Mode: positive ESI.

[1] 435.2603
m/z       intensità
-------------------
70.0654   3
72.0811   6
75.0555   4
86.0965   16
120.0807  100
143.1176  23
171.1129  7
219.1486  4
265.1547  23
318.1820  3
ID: C22H35N4O5+; most likely C22H34N4O5 as [M+H]+. No structure assigned. Likely class: Polypeptides. Confidence 0.99. tR 3.2 min.
Assigned peaks: 265.1547 C14H21N2O3+; 219.1486 C13H19N2O+; 171.1129 C8H15N2O2+; 143.1176 C7H15N2O+; 120.0807 C8H10N+; 86.0965 C5H12N+; 75.0555 C2H7N2O+; 72.0811 C4H10N+

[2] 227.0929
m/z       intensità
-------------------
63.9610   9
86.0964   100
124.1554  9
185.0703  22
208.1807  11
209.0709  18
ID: Unknown. tR 3.3 min.

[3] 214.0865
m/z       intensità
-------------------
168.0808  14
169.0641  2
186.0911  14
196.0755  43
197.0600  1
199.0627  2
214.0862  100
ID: C13H12NO2+; most likely C13H11NO2 as [M+H]+. No structure assigned. Confidence 0.93. tR 3.3 min.
Chance of each structure for C13H11NO2 [M+H]+: 3-(2-oxocyclopentylidene)-1H-indol-2-one, O=C1CCCC1=C1C(=O)Nc2ccccc21 (6%); 3,3-dimethylpyrrolo[1,2-b]isoindole-2,5-dione, CC1(C)C(=O)C=C2c3ccccc3C(=O)N21 (3%); CC=CC1=C(N)c2ccccc2C(=O)C1=O (in silico) (3%); not listed (88%)
Assigned peaks: 214.0862 C13H12NO2+ (precursor); 196.0755 C13H10NO+ (loss of H2O); 186.0911 C12H12NO+ (loss of CO); 169.0641 C12H9O+ (loss of CH3NO); 168.0808 C12H10N+ (loss of CH2O2)

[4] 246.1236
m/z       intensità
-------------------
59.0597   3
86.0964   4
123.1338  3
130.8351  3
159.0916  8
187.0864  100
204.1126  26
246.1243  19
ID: C13H16N3O2+; most likely C13H15N3O2 as [M+H]+. No structure assigned. Confidence 0.91. tR 3.3 min.
Assigned peaks: 246.1243 C13H16N3O2+ (precursor); 204.1126 C11H14N3O+ (loss of C2H2O); 187.0864 C11H11N2O+ (loss of C2H5NO); 159.0916 C10H11N2+ (loss of C3H5NO2); 86.0964 C5H12N+

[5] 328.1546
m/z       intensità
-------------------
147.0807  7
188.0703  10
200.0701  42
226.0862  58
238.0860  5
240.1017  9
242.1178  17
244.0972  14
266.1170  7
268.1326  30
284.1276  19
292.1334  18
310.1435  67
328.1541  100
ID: C19H22NO4+; most likely C19H21NO4 as [M+H]+. No structure assigned. Confidence 0.82. tR 3.3 min.
Chance of each structure for C19H21NO4 [M+H]+: Citridone H, CC=C(C)C1Oc2[nH]cc(-c3ccccc3)c(=O)c2C(O)C1(C)O (18%); CC(=CC1(C)c2c(O)ncc(-c3ccccc3)c2OC1O)C(C)O (16%); Citridone I, CC=C(C)C(O)C1(C)c2c(c(-c3ccccc3)c[nH]c2=O)OC1O (10%); not listed (56%)
Assigned peaks: 328.1541 C19H22NO4+ (precursor); 310.1435 C19H20NO3+ (loss of H2O); 292.1334 C19H18NO2+ (loss of 2 H2O); 284.1276 C17H18NO3+ (loss of C2H4O); 268.1326 C17H18NO2+ (loss of C2H4O2); 266.1170 C17H16NO2+ (loss of C2H6O2); 244.0972 C14H14NO3+ (loss of C5H8O); 242.1178 C15H16NO2+ (loss of C4H6O2); 240.1017 C15H14NO2+ (loss of C4H8O2); 238.0860 C15H12NO2+ (loss of C4H10O2); 226.0862 C14H12NO2+; 200.0701 C12H10NO2+; 188.0703 C11H10NO2+; 147.0807 C10H11O+

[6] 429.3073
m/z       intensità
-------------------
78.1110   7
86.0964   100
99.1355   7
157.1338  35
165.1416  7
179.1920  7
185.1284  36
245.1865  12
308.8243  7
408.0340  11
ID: C21H41N4O5+; most likely C21H40N4O5 as [M+H]+. No structure assigned. Likely class: Polypeptides. Confidence 0.96. tR 3.4 min.
Chance of each structure for C21H40N4O5 [M+H]+: CC(C)CC(NC(=O)C(CC(C)C)NC(=O)C(CC(C)C)NC(=O)C(C)N)C(=O)O (in silico) (9%); CCC(C)C(NC(=O)C(CC(C)C)NC(=O)C(CC(C)C)NC(=O)C(C)N)C(=O)O (in silico) (3%); not listed (88%)
Assigned peaks: 245.1865 C12H25N2O3+; 185.1284 C9H17N2O2+; 157.1338 C8H17N2O+; 86.0964 C5H12N+

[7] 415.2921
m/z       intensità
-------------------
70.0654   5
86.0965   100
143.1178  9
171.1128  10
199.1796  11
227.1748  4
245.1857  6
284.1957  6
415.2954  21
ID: C20H39N4O5+; most likely C20H38N4O5 as [M+H]+. No structure assigned. Likely class: Polypeptides. Confidence 0.97. tR 3.4 min.
Assigned peaks: 415.2954 C20H39N4O5+ (precursor); 245.1857 C12H25N2O3+; 227.1748 C12H23N2O2+; 199.1796 C11H23N2O+; 171.1128 C8H15N2O2+; 143.1178 C7H15N2O+; 86.0965 C5H12N+; 70.0654 C4H8N+

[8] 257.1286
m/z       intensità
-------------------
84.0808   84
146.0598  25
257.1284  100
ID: Composition C15H17N2O2+; not identified further. Confidence 0.97. tR 3.5 min.
Assigned peaks: 257.1284 C15H17N2O2+ (precursor); 146.0598 C9H8NO+; 84.0808 C5H10N+

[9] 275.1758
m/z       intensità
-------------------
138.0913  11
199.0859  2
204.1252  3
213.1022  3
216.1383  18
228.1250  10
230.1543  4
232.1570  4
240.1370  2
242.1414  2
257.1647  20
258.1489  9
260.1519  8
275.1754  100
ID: Composition C16H23N2O2+; not identified further. Confidence 0.99. tR 3.5 min.
Assigned peaks: 275.1754 C16H23N2O2+ (precursor); 260.1519 C15H20N2O2+•; 258.1489 C16H20NO2+ (loss of NH3); 257.1647 C16H21N2O+ (loss of H2O); 242.1414 C15H18N2O+•; 232.1570 C14H20N2O+•; 230.1543 C15H20NO+ (loss of CH3NO); 228.1250 C14H16N2O+•; 216.1383 C14H18NO+ (loss of C2H5NO); 213.1022 C13H13N2O+ (loss of C3H10O); 204.1252 C12H16N2O+•; 138.0913 C8H12NO+

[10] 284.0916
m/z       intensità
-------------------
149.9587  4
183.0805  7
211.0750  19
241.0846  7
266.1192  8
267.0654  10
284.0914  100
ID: Composition C16H14NO4+; not identified further. Confidence 0.92. tR 3.5 min.
Assigned peaks: 284.0914 C16H14NO4+ (precursor); 267.0654 C16H11O4+ (loss of NH3); 211.0750 C14H11O2+ (loss of C2H3NO2); 183.0805 C13H11O+

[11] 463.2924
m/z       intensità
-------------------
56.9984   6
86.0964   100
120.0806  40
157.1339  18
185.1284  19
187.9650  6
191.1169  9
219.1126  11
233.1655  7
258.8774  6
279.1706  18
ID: C24H39N4O5+; most likely C24H38N4O5 as [M+H]+. No structure assigned. Likely class: Polypeptides. Confidence 0.98. tR 3.5 min.
Assigned peaks: 279.1706 C15H23N2O3+; 233.1655 C14H21N2O+; 219.1126 C12H15N2O2+; 191.1169 C11H15N2O+; 185.1284 C9H17N2O2+; 157.1339 C8H17N2O+; 120.0806 C8H10N+; 86.0964 C5H12N+

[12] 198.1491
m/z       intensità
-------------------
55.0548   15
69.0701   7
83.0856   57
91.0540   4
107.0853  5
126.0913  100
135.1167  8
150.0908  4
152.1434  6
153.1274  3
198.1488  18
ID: Composition C11H20NO2+; not identified further. Confidence 1.00. tR 3.6 min.
Assigned peaks: 198.1488 C11H20NO2+ (precursor); 152.1434 C10H18N+ (loss of CH2O2); 135.1167 C10H15+ (loss of CH5NO2); 126.0913 C7H12NO+ (loss of C4H8O); 107.0853 C8H11+ (loss of C3H9NO2); 83.0856 C6H11+; 69.0701 C5H9+; 55.0548 C4H7+

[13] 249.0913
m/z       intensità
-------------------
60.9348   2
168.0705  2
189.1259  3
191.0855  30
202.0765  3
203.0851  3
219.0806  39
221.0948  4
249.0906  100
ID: Composition C17H13O2+; not identified further. Confidence 1.00. tR 3.6 min.
Assigned peaks: 249.0906 C17H13O2+ (precursor); 219.0806 C16H11O+ (loss of CH2O); 203.0851 C16H11+ (loss of CH2O2); 191.0855 C15H11+ (loss of C2H2O2)

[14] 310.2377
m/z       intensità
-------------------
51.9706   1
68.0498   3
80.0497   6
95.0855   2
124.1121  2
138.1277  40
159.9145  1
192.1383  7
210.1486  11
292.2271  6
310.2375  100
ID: Composition C18H32NO3+; not identified further. Confidence 0.99. tR 3.6 min.
Assigned peaks: 310.2375 C18H32NO3+ (precursor); 292.2271 C18H30NO2+ (loss of H2O); 210.1486 C12H20NO2+; 192.1383 C12H18NO+; 138.1277 C9H16N+; 124.1121 C8H14N+; 95.0855 C7H11+; 80.0497 C5H6N+; 68.0498 C4H6N+

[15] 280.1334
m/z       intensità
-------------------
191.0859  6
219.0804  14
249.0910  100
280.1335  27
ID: Composition C18H18NO2+; not identified further. Confidence 1.00. tR 3.6 min.
Assigned peaks: 280.1335 C18H18NO2+ (precursor); 249.0910 C17H13O2+ (loss of CH5N); 219.0804 C16H11O+ (loss of C2H7NO); 191.0859 C15H11+ (loss of C3H7NO2)

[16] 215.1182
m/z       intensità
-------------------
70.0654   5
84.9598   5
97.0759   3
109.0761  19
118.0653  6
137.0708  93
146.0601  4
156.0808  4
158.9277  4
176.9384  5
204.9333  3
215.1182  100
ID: C13H15N2O+; most likely C13H14N2O as [M+H]+. No structure assigned. Confidence 0.91. tR 3.6 min.
Chance of each structure for C13H14N2O [M+H]+: Butrepyrazinone, Cc1nc(Cc2ccccc2)c(=O)[nH]c1C (36%); 6-benzyl-3,5-dimethyl-1H-pyrazin-2-one, Cc1nc(C)c(=O)[nH]c1Cc1ccccc1 (4%); not listed (60%)
Assigned peaks: 215.1182 C13H15N2O+ (precursor); 156.0808 C11H10N+ (loss of C2H5NO); 146.0601 C9H8NO+ (loss of C4H7N); 137.0708 C7H9N2O+ (loss of C6H6); 118.0653 C8H8N+ (loss of C5H7NO); 109.0761 C6H9N2+; 70.0654 C4H8N+

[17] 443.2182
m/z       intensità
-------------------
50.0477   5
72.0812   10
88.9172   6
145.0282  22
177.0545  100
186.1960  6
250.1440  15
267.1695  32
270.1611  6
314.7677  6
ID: Composition C24H31N2O6+; not identified further. Confidence 0.95. tR 3.6 min.
Assigned peaks: 267.1695 C14H23N2O3+; 250.1440 C14H20NO3+; 177.0545 C10H9O3+; 145.0282 C9H5O2+; 72.0812 C4H10N+

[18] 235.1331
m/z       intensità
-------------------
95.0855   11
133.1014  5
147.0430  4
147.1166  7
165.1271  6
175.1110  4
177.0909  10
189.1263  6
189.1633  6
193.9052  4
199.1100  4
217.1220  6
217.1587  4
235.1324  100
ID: Composition C14H19O3+; not identified further. Confidence 0.99. tR 3.7 min.
Assigned peaks: 235.1324 C14H19O3+ (precursor); 217.1220 C14H17O2+ (loss of H2O); 177.0909 C11H13O2+ (loss of C3H6O); 175.1110 C12H15O+ (loss of C2H4O2); 165.1271 C11H17O+ (loss of C3H2O2); 147.1166 C11H15+ (loss of C3H4O3); 133.1014 C10H13+; 95.0855 C7H11+

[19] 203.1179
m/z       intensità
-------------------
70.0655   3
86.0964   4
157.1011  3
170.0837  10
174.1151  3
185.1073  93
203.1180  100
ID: Composition C12H15N2O+; not identified further. Confidence 0.95. tR 3.7 min.
Chance of each structure for C12H14N2O [M+H]+: acloproxalap, CC(C)(O)c1nc2ccccc2cc1N (26%); not listed (74%)
Assigned peaks: 203.1180 C12H15N2O+ (precursor); 185.1073 C12H13N2+ (loss of H2O); 170.0837 C11H10N2+•

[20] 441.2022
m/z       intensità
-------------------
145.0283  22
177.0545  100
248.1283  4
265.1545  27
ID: Formula C24H28N2O6, ion [M+H]+. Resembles Diferuloyl putrescine (O=C(C=Cc1ccc(O)c(OC)c1)NCCCCNC(=O)C=Cc1ccc(O)c(OC)c1) but not peak for peak; possibly an isomer. Compound class: Benzenoids / Phenols. tR 3.7 min.
Assigned peaks: 265.1545 C14H21N2O3+; 248.1283 C14H18NO3+; 177.0545 C10H9O3+; 145.0283 C9H5O2+

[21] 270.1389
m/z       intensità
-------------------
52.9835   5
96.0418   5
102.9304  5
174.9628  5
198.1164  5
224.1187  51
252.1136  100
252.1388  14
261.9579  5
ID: No confident match or formula. tR 3.7 min.

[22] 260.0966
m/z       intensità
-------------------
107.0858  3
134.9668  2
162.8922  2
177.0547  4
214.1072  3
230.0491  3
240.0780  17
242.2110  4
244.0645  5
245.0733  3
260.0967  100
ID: Unknown. tR 3.8 min.

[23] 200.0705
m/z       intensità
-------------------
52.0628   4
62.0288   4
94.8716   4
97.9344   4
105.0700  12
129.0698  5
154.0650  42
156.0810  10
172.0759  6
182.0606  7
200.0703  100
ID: C12H10NO2+; most likely C12H9NO2 as [M+H]+. No structure assigned. Likely class: Indoles and derivatives. Confidence 0.86. tR 3.8 min.
Chance of each structure for C12H9NO2 [M+H]+: 4-(1H-indol-5-yl)but-3-ynoic acid, O=C(O)CC#Cc1ccc2[nH]ccc2c1 (8%); 3-(1H-indol-3-yl)-2H-furan-5-one, O=C1C=C(c2c[nH]c3ccccc23)CO1 (3%); not listed (89%)
Assigned peaks: 200.0703 C12H10NO2+ (precursor); 182.0606 C12H8NO+ (loss of H2O); 172.0759 C11H10NO+ (loss of CO); 156.0810 C11H10N+ (loss of CO2); 154.0650 C11H8N+ (loss of CH2O2); 129.0698 C10H9+ (loss of C2HNO2)

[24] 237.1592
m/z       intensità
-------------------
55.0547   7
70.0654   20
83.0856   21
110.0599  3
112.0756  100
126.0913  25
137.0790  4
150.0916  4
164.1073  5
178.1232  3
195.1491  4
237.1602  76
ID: Composition C13H21N2O2+; not identified further. Confidence 0.99. tR 3.8 min.
Assigned peaks: 237.1602 C13H21N2O2+ (precursor); 195.1491 C11H19N2O+ (loss of C2H2O); 164.1073 C10H14NO+ (loss of C3H7NO); 126.0913 C7H12NO+; 112.0756 C6H10NO+; 83.0856 C6H11+; 70.0654 C4H8N+; 55.0547 C4H7+

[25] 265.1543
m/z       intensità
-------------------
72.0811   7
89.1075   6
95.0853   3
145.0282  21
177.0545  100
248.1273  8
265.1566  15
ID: Putatively Feruloylputrescine (C14H20N2O3, [M+H]+): COc1cc(C=CC(=O)NCCCCN)ccc1O. (Phenylpropanoids and polyketides / Cinnamic acids and derivatives). tR 3.8 min.
Assigned peaks: 265.1566 C14H21N2O3+ (precursor); 248.1273 C14H18NO3+ (loss of NH3); 177.0545 C10H9O3+ feruloyl acylium; 145.0282 C9H5O2+; 89.1075 C4H13N2+; 72.0811 C4H10N+

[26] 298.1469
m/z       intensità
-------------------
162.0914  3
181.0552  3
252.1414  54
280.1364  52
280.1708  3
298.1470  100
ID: C15H24NO3S+; most likely C15H23NO3S as [M+H]+. No structure assigned. Confidence 0.73. tR 3.8 min.
Chance of each structure for C15H23NO3S [M+H]+: CC1(C)Cc2c(sc(=O)n2CCCC(=O)O)C(C)(C)C1 (8%); CC(C)(C)C1CCc2c(sc(=O)n2CCCC(=O)O)C1 (5%); not listed (87%)
Assigned peaks: 298.1470 C15H24NO3S+ (precursor); 280.1364 C15H22NO2S+ (loss of H2O); 252.1414 C14H22NOS+ (loss of CH2O2); 162.0914 C10H12NO+

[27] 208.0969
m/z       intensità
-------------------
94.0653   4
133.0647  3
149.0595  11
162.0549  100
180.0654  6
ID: C11H14NO3+; most likely C11H13NO3 as [M+H]+. No structure assigned. Confidence 0.72. tR 3.8 min.
Chance of each structure for C11H13NO3 [M+H]+: ethyl 3-acetamidobenzoate, CCOC(=O)c1cccc(NC(C)=O)c1 (18%); not listed (82%)
Assigned peaks: 180.0654 C9H10NO3+ (loss of C2H4); 162.0549 C9H8NO2+ (loss of C2H6O); 149.0595 C9H9O2+ (loss of C2H5NO)

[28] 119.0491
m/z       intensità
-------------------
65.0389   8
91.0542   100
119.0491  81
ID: Composition C8H7O+; not identified further. Confidence 1.00. tR 3.9 min.
Chance of each structure: Phenylacetic acid, O=C(O)Cc1ccccc1 as [M+H-H2O]+ (28%); Benzofuran, c1ccc2occc2c1 as [M+H]+ (7%); not listed (65%)
Assigned peaks: 119.0491 C8H7O+ (precursor); 91.0542 C7H7+ (loss of CO); 65.0389 C5H5+ (loss of C3H2O)

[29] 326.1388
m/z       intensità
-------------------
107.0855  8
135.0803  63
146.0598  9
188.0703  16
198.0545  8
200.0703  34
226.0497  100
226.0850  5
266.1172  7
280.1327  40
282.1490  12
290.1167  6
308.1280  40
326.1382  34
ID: Composition C19H20NO4+; not identified further. Confidence 1.00. tR 3.9 min.
Chance of each structure for C19H19NO4 [M+H]+: CC=C1COC(O)C2(C)c3c([nH]cc(-c4ccccc4)c3=O)OC12 (15%); not listed (85%)
Assigned peaks: 326.1382 C19H20NO4+ (precursor); 308.1280 C19H18NO3+ (loss of H2O); 290.1167 C19H16NO2+ (loss of 2 H2O); 282.1490 C18H20NO2+ (loss of CO2); 280.1327 C18H18NO2+ (loss of CH2O2); 266.1172 C17H16NO2+ (loss of C2H4O2); 226.0497 C13H8NO3+; 200.0703 C12H10NO2+; 198.0545 C12H8NO2+; 188.0703 C11H10NO2+; 146.0598 C9H8NO+; 135.0803 C9H11O+; 107.0855 C8H11+

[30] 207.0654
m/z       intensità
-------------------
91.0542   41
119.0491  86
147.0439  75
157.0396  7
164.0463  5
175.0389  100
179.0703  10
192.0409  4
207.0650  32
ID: [M+H-H2O]+, C11H12O5, COc1cc(C=CC(=O)O)cc(OC)c1O, Sinapic acid [level 2] No standard was run, so an isomer is possible. tR 4.0 min.
Assigned peaks: 207.0650 C11H11O4+ (precursor); 179.0703 C10H11O3+ (loss of CO); 175.0389 C10H7O3+ (loss of CH4O); 147.0439 C9H7O2+ coumaroyl acylium; 119.0491 C8H7O+ (loss of C3H4O3); 91.0542 C7H7+ benzyl/tropylium

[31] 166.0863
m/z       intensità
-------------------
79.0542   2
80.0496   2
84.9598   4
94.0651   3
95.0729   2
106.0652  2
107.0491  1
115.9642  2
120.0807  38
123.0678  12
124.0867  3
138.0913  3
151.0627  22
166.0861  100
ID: C9H12NO2+; most likely C9H11NO2 as [M+H]+. No structure assigned. Confidence 0.97. tR 4.0 min.
Assigned peaks: 166.0861 C9H12NO2+ (precursor); 151.0627 C8H9NO2+•; 138.0913 C8H12NO+ (loss of CO); 123.0678 C7H9NO+•; 120.0807 C8H10N+ (loss of CH2O2); 106.0652 C7H8N+ (loss of C2H4O2); 94.0651 C6H8N+ (loss of C3H4O2); 80.0496 C5H6N+ (loss of C4H6O2); 79.0542 C6H7+ (loss of C3H5NO2)

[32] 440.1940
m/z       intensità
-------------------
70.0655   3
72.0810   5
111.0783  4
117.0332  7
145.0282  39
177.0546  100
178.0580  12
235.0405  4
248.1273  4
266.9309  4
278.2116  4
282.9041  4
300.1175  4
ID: No annotation. tR 4.1 min.

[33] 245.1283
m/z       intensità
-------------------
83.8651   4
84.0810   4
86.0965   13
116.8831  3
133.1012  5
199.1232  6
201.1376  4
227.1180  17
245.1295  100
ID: Composition C14H17N2O2+; not identified further. Confidence 1.00. tR 4.1 min.
Assigned peaks: 245.1295 C14H17N2O2+ (precursor); 227.1180 C14H15N2O+ (loss of H2O); 201.1376 C13H17N2+ (loss of CO2); 199.1232 C13H15N2+ (loss of CH2O2); 133.1012 C10H13+; 86.0965 C5H12N+; 84.0810 C5H10N+

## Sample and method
Source given for the study: environmental samples
MS platform: Q Exactive
Preparation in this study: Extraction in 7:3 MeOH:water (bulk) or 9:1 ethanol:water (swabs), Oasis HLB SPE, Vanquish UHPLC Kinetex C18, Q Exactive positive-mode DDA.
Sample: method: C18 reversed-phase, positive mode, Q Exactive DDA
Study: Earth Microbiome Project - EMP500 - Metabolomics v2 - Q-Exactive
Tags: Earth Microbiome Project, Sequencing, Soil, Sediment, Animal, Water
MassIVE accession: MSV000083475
